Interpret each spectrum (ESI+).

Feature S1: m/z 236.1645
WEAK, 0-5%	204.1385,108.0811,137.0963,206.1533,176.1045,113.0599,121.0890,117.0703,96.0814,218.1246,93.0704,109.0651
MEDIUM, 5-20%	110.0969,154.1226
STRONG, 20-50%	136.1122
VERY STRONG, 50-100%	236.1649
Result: Fragments: 136.1122 C9H14N+, 110.0969 C7H12N+. Ion formula C14H22NO2+; adduct and structure open. Estimated probability 0.94. RT 492 s.

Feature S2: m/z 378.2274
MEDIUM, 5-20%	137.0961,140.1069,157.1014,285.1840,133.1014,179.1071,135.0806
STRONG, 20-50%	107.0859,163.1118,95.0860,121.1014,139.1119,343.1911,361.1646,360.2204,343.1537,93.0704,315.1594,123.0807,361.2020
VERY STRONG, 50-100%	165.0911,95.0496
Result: Peaks explained: 165.0911 C10H13O2+, 163.1118 C11H15O+, 107.0859 C8H11+, 95.0496 C6H7O+. Ion formula C21H32NO5+; adduct and structure open. Estimated probability 0.97. RT 493 s.

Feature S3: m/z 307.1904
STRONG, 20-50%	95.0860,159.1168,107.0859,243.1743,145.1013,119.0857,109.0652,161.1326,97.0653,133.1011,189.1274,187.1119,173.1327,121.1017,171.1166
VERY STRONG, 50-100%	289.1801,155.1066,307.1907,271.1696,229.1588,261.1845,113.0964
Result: Assigned ions: 289.1801 C18H25O3+, 271.1696 C18H23O2+, 229.1588 C16H21O+, 155.1066 C9H15O2+, 113.0964 C7H13O+, 95.0860 C7H11+. Ion formula C18H27O4+; adduct and structure open. Estimated probability 1.00. RT 494 s.

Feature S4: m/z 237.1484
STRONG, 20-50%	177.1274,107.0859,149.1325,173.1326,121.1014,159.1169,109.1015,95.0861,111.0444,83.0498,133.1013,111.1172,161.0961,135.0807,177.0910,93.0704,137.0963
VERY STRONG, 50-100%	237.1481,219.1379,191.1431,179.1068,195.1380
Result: Fragment formulas: 219.1379 C14H19O2+, 191.1431 C13H19O+, 179.1068 C11H15O2+, 177.1274 C12H17O+, 149.1325 C11H17+, 107.0859 C8H11+. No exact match. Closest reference: parthenolide, C=C1C(=O)OC2C1CCC(C)=CCCC1(C)OC21 ([M+H]+ 249.1485), shifted by -12.0000 (-C). Likely C14H20O3, observed as [M+H]+. The scaffold is a hypothesis. RT 494 s.

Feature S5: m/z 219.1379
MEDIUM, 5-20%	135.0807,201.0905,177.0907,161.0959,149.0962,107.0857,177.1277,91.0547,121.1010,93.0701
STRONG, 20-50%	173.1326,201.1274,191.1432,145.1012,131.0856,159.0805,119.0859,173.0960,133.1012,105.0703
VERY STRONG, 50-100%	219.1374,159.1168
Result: Assigned ions: 201.1274 C14H17O+, 173.1326 C13H17+, 159.1168 C12H15+. Ion formula C14H19O2+; adduct and structure open. Estimated probability 1.00. RT 497 s.

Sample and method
Source given for the study: environmental samples
Mass spectrometer: Q Exactive
Study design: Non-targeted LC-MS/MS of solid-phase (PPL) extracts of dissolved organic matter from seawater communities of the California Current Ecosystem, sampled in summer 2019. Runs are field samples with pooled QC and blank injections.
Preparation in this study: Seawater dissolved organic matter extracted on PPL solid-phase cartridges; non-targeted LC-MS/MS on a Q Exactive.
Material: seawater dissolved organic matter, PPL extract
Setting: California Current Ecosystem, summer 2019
Extract: PPL solid-phase extraction
Dataset: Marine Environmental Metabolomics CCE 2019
